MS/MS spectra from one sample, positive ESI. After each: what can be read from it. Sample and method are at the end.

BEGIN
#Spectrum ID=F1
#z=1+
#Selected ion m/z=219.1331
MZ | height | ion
56.0503 | 4 | C3H6N+
56.9655 | 4 | 
60.0452 | 14 | C2H6NO+
69.0706 | 6 | C5H9+
70.0660 | 17 | C4H8N+
72.0811 | 37 | C4H10N+
74.0602 | 26 | C3H8NO+
84.0816 | 15 | C5H10N+
86.0964 | 100 | C5H12N+
88.0403 | 4 | 
90.9777 | 3 | 
91.0550 | 4 | 
102.0555 | 3 | 
110.0713 | 37 | 
120.0824 | 26 | 
121.0854 | 3 | 
132.1034 | 4 | 
136.0773 | 4 | 
143.1180 | 23 | C7H15N2O+ (loss of C2H4O3)
146.0616 | 4 | 
156.0768 | 49 | 
161.0614 | 4 | 
171.8158 | 3 | 
172.9547 | 5 | 
173.1304 | 6 | 
196.9443 | 3 | 
202.0525 | 6 | 
209.1074 | 5 | 
END
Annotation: C9H19N2O4+; most likely C9H18N2O4 as [M+H]+. No structure assigned. (p = 0.99). Observed at 1.6 min.

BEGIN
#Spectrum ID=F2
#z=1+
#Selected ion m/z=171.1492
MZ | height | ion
55.0546 | 9 | C4H7+
69.0700 | 7 | C5H9+
70.0660 | 6 | C4H8N+
72.0446 | 51 | C3H6NO+ (loss of C6H13N)
72.0810 | 17 | C4H10N+ (loss of C5H9NO)
75.0554 | 12 | C2H7N2O+ (loss of C7H12)
83.0855 | 13 | C6H11+ (loss of C3H8N2O)
84.0817 | 8 | C5H10N+ (loss of C4H9NO)
86.0964 | 45 | C5H12N+ (loss of C4H7NO)
89.0709 | 74 | C3H9N2O+ (loss of C6H10)
89.9408 | 5 | 
93.0704 | 2 | 
99.0813 | 6 | C6H11O+ (loss of C3H8N2)
107.9516 | 7 | 
109.1022 | 4 | C8H13+ (loss of CH6N2O)
111.0453 | 4 | 
113.9645 | 4 | 
122.0192 | 14 | 
125.0971 | 2 | 
125.9627 | 8 | 
126.0931 | 5 | 
130.9665 | 17 | 
132.0054 | 4 | 
143.1197 | 14 | 
148.0413 | 6 | 
148.9769 | 37 | 
150.0141 | 24 | 
171.1490 | 100 | precursor
END
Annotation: C9H19N2O+; most likely C9H18N2O as [M+H]+. No structure assigned. (p = 0.93). Observed at 1.7 min.
Chance of each structure for C9H18N2O [M+H]+: 3-Cyclohexyl-1,1-dimethylurea, CN(C)C(=O)NC1CCCCC1, p=0.16; not listed, p=0.84

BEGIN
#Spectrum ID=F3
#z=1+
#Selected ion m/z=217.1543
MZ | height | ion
55.0551 | 6 | C4H7+
56.0500 | 2 | 
56.9655 | 3 | 
69.0708 | 4 | 
70.0654 | 16 | C4H8N+
72.0810 | 100 | C4H10N+
73.0849 | 6 | 
74.0602 | 7 | C3H8NO+
84.0808 | 16 | C5H10N+
84.9604 | 2 | 
86.0964 | 60 | C5H12N+
87.1006 | 4 | 
102.0560 | 4 | C4H8NO2+
110.0725 | 5 | 
118.0878 | 5 | 
120.0808 | 9 | C8H10N+ (loss of C2H11NO3)
128.0720 | 2 | 
129.1024 | 8 | C6H13N2O+ (loss of C4H8O2)
144.0827 | 12 | 
146.1176 | 55 | C7H16NO2+ (loss of C3H5NO)
147.1230 | 4 | 
157.1335 | 9 | C8H17N2O+ (loss of C2H4O2)
160.0778 | 6 | 
161.0609 | 3 | 
172.0991 | 4 | 
172.9545 | 2 | 
173.1314 | 2 | 
194.9440 | 7 | 
END
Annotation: C10H21N2O3+; most likely C10H20N2O3 as [M+H]+. No structure assigned. Class: Carboxylic acids and derivatives. (p = 0.97). Observed at 1.8 min.
Chance of each structure for C10H20N2O3 [M+H]+: Valylvaline, CC(C)C(N)C(=O)NC(C(=O)O)C(C)C, p=0.17; not listed, p=0.83

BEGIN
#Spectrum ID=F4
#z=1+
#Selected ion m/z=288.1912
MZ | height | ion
55.0546 | 1 | 
70.0653 | 2 | 
72.0809 | 45 | C4H10N+
73.0842 | 2 | 
86.0964 | 32 | C5H12N+
87.0996 | 2 | 
118.0863 | 2 | 
120.0807 | 1 | 
129.1022 | 100 | C6H13N2O+
130.1059 | 7 | 
132.1019 | 16 | C6H14NO2+
133.1055 | 1 | 
143.1179 | 17 | C7H15N2O+
144.1216 | 1 | 
157.0970 | 26 | C7H13N2O2+
158.1009 | 2 | 
171.1127 | 4 | C8H15N2O2+
189.1233 | 4 | C8H17N2O3+ (loss of C5H9NO)
END
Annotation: C13H26N3O4+; most likely C13H25N3O4 as [M+H]+. No structure assigned. (p = 0.99). Observed at 1.9 min.
Chance of each structure for C13H25N3O4 [M+H]+: Gly-Val-Leu, CC(C)CC(NC(=O)C(NC(=O)CN)C(C)C)C(=O)O, p=0.32; Gly-Val-Ile, CCC(C)C(NC(=O)C(NC(=O)CN)C(C)C)C(=O)O, p=0.07; not listed, p=0.61

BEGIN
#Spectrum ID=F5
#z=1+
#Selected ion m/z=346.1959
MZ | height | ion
55.0546 | 5 | C4H7+
70.0654 | 11 | C4H8N+
72.0810 | 100 | C4H10N+
73.0842 | 6 | 
84.0444 | 4 | 
84.0808 | 5 | C5H10N+
86.0964 | 80 | C5H12N+
87.0997 | 6 | 
88.0392 | 4 | C3H6NO2+
118.0863 | 6 | C5H12NO2+
120.0808 | 6 | C8H10N+
129.1022 | 5 | C6H13N2O+
132.1020 | 12 | C6H14NO2+
141.1023 | 5 | C7H13N2O+
143.1179 | 4 | C7H15N2O+
169.0970 | 14 | C8H13N2O2+
183.1129 | 9 | C9H15N2O2+
187.1078 | 36 | C8H15N2O3+
188.1110 | 4 | 
201.1235 | 27 | C9H17N2O3+
202.1270 | 4 | 
212.0916 | 5 | C10H14NO4+
214.1185 | 9 | C9H16N3O3+
215.1026 | 21 | C9H15N2O4+
229.1179 | 18 | C10H17N2O4+
233.1128 | 8 | C9H17N2O5+
246.1443 | 4 | 
247.1279 | 11 | C10H19N2O5+ (loss of C5H9NO)
END
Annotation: C15H28N3O6+; most likely C15H27N3O6 as [M+H]+. No structure assigned. (p = 0.98). Observed at 1.9 min.
Chance of each structure for C15H27N3O6 [M+H]+: Val-Asp-Ile, CCC(C)C(NC(=O)C(CC(=O)O)NC(=O)C(N)C(C)C)C(=O)O, p=0.09; Val-Asp-Leu, CC(C)CC(NC(=O)C(CC(=O)O)NC(=O)C(N)C(C)C)C(=O)O, p=0.07; not listed, p=0.84

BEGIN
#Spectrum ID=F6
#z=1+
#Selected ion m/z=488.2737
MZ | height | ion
70.0653 | 26 | C4H8N+
72.0810 | 39 | C4H10N+
84.0453 | 11 | C4H6NO+
84.0817 | 7 | C5H10N+
86.0965 | 100 | C5H12N+
87.1007 | 5 | 
101.0710 | 9 | C4H9N2O+
102.0550 | 9 | C4H8NO2+
110.0714 | 5 | C5H8N3+
116.0706 | 6 | C5H10NO2+
120.0824 | 4 | 
129.0659 | 4 | C5H9N2O2+
129.1023 | 9 | C6H13N2O+
132.1020 | 9 | C6H14NO2+
143.1183 | 5 | C7H15N2O+
147.0785 | 8 | 
171.1152 | 5 | 
187.1105 | 6 | 
197.1285 | 9 | C10H17N2O2+
201.1235 | 14 | C9H17N2O3+
215.1391 | 11 | C10H19N2O3+
228.1341 | 5 | C10H18N3O3+
229.1179 | 14 | C10H17N2O4+
242.1502 | 5 | C11H20N3O3+
243.1333 | 20 | C11H19N2O4+
246.1444 | 6 | C10H20N3O4+
260.1597 | 4 | C11H22N3O4+
406.2335 | 5 | 
END
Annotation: C21H38N5O8+; most likely C21H37N5O8 as [M+H]+. No structure assigned. (p = 0.96). Observed at 2.0 min.

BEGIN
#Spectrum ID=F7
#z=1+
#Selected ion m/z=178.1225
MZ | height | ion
58.0655 | 24 | C3H8N+
59.0737 | 1 | 
70.0659 | 2 | 
72.0815 | 1 | 
84.0817 | 5 | C5H10N+ (loss of C6H6O)
86.0972 | 3 | C5H12N+ (loss of C6H4O)
88.0216 | 10 | 
91.0541 | 13 | C7H7+ (loss of C4H9NO)
94.0651 | 35 | C6H8N+ (loss of C5H8O)
105.0699 | 5 | C8H9+ (loss of C3H7NO)
119.0492 | 50 | C8H7O+ (loss of C3H9N)
119.0870 | 4 | 
120.0526 | 6 | 
121.0657 | 1 | 
129.1033 | 1 | 
130.0878 | 1 | 
133.0658 | 1 | 
133.1019 | 1 | 
136.0762 | 8 | C8H10NO+ (loss of C3H6)
138.0569 | 4 | 
147.0459 | 2 | 
151.0772 | 5 | 
155.9763 | 3 | 
161.0966 | 1 | 
162.0574 | 6 | 
172.9530 | 5 | 
174.9877 | 5 | 
178.1227 | 100 | precursor
END
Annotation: C11H16NO+; most likely C11H15NO as [M+H]+. No structure assigned. (p = 0.93). Observed at 2.0 min.
Chance of each structure for C11H15NO [M+H]+: N-(4-propan-2-ylphenyl)acetamide, CC(=O)Nc1ccc(C(C)C)cc1, p=0.09; 3-methyl-N-phenylbutanamide, CC(C)CC(=O)Nc1ccccc1, p=0.07; 4-methyl-N-propan-2-ylbenzamide, Cc1ccc(C(=O)NC(C)C)cc1, p=0.04; not listed, p=0.80

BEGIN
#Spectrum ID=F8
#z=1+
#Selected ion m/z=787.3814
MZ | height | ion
70.0654 | 51 | C4H8N+
72.0810 | 12 | C4H10N+
86.0964 | 18 | C5H12N+
102.0549 | 9 | C4H8NO2+
126.0565 | 5 | 
133.0608 | 9 | C4H9N2O3+
154.0518 | 5 | 
171.0787 | 6 | 
185.1677 | 6 | 
189.0871 | 31 | 
197.1286 | 9 | C10H17N2O2+
199.0749 | 5 | C13H11O2+
213.0871 | 11 | 
215.1423 | 11 | C15H19O+
217.0817 | 57 | 
218.0889 | 5 | C6H12N5O4+
230.0925 | 6 | C12H12N3O2+
230.1132 | 100 | C9H16N3O4+
231.1170 | 11 | 
243.1332 | 8 | C11H19N2O4+
329.1812 | 8 | 
346.1241 | 40 | 
347.1262 | 7 | 
445.1954 | 7 | 
459.2085 | 19 | 
460.2225 | 4 | C15H34N5O11+
530.2961 | 4 | 
558.2868 | 5 | 
END
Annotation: C33H55N8O14+; most likely C33H54N8O14 as [M+H]+. No structure assigned. Class: Carboxylic acids and derivatives. (p = 0.93). Observed at 2.0 min.
Chance of each structure for C33H54N8O14 [M+H]+: CCC(C)C(NC(=O)C(CCC(=O)O)NC(=O)C(CCC(=O)O)NC(=O)C(N)CO)C(=O)NC(C(=O)N1CCCC1C(=O)NC(CC(N)=O)C(=O)O)C(C)C (in silico), p=0.11; not listed, p=0.89

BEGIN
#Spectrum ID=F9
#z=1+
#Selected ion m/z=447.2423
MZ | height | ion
70.0654 | 55 | C4H8N+
72.0810 | 39 | C4H10N+
74.0602 | 8 | C3H8NO+
84.0444 | 8 | C4H6NO+
84.0809 | 14 | C5H10N+
86.0964 | 100 | C5H12N+
87.0997 | 7 | 
88.0393 | 5 | C3H6NO2+
101.0711 | 6 | C4H9N2O+
102.0560 | 6 | C4H8NO2+
104.0528 | 5 | 
110.0712 | 7 | C5H8N3+
116.0707 | 8 | C5H10NO2+
120.0822 | 14 | 
129.1038 | 12 | 
130.0865 | 7 | C6H12NO2+
136.0760 | 10 | C8H10NO+
173.1284 | 13 | C8H17N2O2+
187.1442 | 16 | C9H19N2O2+
197.1287 | 5 | C10H17N2O2+
201.1237 | 16 | C9H17N2O3+
215.1424 | 11 | C15H19O+
217.0817 | 8 | C8H13N2O5+
219.1373 | 5 | C14H19O2+
229.1179 | 6 | C10H17N2O4+
233.1533 | 7 | C15H21O2+
263.1387 | 20 | 
279.1337 | 6 | 
END
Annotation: C19H35N4O8+; most likely C19H34N4O8 as [M+H]+. No structure assigned. (p = 0.91). Observed at 2.0 min.

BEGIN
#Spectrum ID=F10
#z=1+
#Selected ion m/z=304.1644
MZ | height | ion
55.0547 | 6 | C4H7+
70.0654 | 12 | C4H8N+
72.0810 | 100 | C4H10N+ valine immonium
73.0843 | 5 | 
84.0444 | 4 | C4H6NO+
84.0808 | 8 | C5H10N+
86.0965 | 21 | C5H12N+
110.0713 | 6 | C5H8N3+
116.0709 | 3 | C5H10NO2+
120.0809 | 7 | C8H10N+
127.0867 | 6 | C6H11N2O+
129.1024 | 6 | C6H13N2O+
130.0652 | 4 | C9H8N+ indolylmethyl (quinolinium)
132.0809 | 5 | C9H10N+ from *Cc1c[nH]c2ccccc12
135.0806 | 8 | C9H11O+
136.0757 | 4 | C8H10NO+
144.0808 | 6 | C10H10N+
146.0601 | 8 | C9H8NO+
159.0915 | 12 | C10H11N2+ tryptophan immonium
163.0752 | 18 | C10H11O2+
170.0596 | 3 | C11H8NO+
188.0707 | 86 | C11H10NO2+ from *C(Cc1c[nH]c2ccccc12)C(=O)O
189.0741 | 11 | 
205.0972 | 64 | C11H13N2O2+ from *NC(Cc1c[nH]c2ccccc12)C(=O)O
206.1007 | 9 | 
287.1380 | 7 | C16H19N2O3+ (loss of NH3)
288.0895 | 6 | 
304.1646 | 13 | precursor
END
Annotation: Val-trp, C16H21N3O3, [M+H]+, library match (level 2). SMILES CC(C)C(N)C(=O)NC(Cc1c[nH]c2ccccc12)C(=O)O. Observed at 2.0 min.

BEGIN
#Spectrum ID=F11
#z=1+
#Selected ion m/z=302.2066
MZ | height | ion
69.0701 | 4 | 
70.0654 | 16 | C4H8N+
72.0810 | 18 | C4H10N+
75.0555 | 14 | C2H7N2O+
84.0444 | 4 | C4H6NO+
84.0808 | 6 | C5H10N+
86.0965 | 71 | C5H12N+
87.0996 | 4 | 
110.0713 | 4 | C5H8N3+
114.0550 | 3 | 
116.0707 | 7 | C5H10NO2+
120.0808 | 7 | C8H10N+
129.1022 | 5 | C6H13N2O+
132.0812 | 4 | 
132.1021 | 16 | C6H14NO2+
136.0756 | 3 | 
143.1180 | 100 | C7H15N2O+
144.1216 | 8 | 
159.0915 | 15 | C10H11N2+
170.0599 | 4 | 
171.1128 | 17 | C8H15N2O2+
188.0707 | 7 | 
205.0975 | 5 | 
225.0911 | 3 | 
257.0798 | 3 | 
267.1010 | 15 | 
268.1044 | 3 | 
285.1118 | 13 | 
END
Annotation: C14H28N3O4+; most likely C14H27N3O4 as [M+H]+. No structure assigned. (p = 0.93). Observed at 2.1 min.
Chance of each structure for C14H27N3O4 [M+H]+: Gly-Ile-Ile, CCC(C)C(NC(=O)C(NC(=O)CN)C(C)CC)C(=O)O, p=0.07; Gly-Leu-Ile, CCC(C)C(NC(=O)C(CC(C)C)NC(=O)CN)C(=O)O, p=0.04; Gly-Ile-Leu, CCC(C)C(NC(=O)CN)C(=O)NC(CC(C)C)C(=O)O, p=0.03; not listed, p=0.86

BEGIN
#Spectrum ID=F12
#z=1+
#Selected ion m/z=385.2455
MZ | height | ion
70.0654 | 100 | C4H8N+
71.0687 | 5 | 
72.0810 | 21 | C4H10N+
84.0445 | 3 | 
84.0808 | 4 | C5H10N+
86.0964 | 42 | C5H12N+
110.0713 | 3 | 
116.0706 | 7 | C5H10NO2+
120.0808 | 25 | C8H10N+
129.1023 | 19 | C6H13N2O+
136.0758 | 8 | C8H10NO+
143.1179 | 11 | C7H15N2O+
155.0814 | 2 | 
157.0971 | 3 | 
157.1334 | 2 | 
165.0547 | 3 | 
169.1332 | 3 | 
171.1128 | 3 | 
173.1284 | 3 | 
177.1022 | 16 | C10H13N2O+
182.0812 | 8 | C9H12NO3+
183.1496 | 3 | 
197.1286 | 2 | 
205.0973 | 3 | 
215.1389 | 60 | C10H19N2O3+
216.1422 | 7 | 
229.1544 | 61 | C11H21N2O3+
230.1577 | 8 | 
END
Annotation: C18H33N4O5+; most likely C18H32N4O5 as [M+H]+. No structure assigned. (p = 0.98). Observed at 2.2 min.

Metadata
Source: Mus musculus
Acquired on: Q-Exactive
Preparation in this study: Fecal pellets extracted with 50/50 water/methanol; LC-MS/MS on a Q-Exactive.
Medium: high-fat diet
Extract: 50/50 water/methanol
Latitude and longitude as deposited: 32.84 N, 117.26 W
Cage: 1
Genotype: LDLR knockout
Dose: 8 weeks
Setting: In chamber
Time: collection 7
Material: feces
Treatment: intermittent hypoxia (IHH)
Data set: Mouse Fecal Metabolites
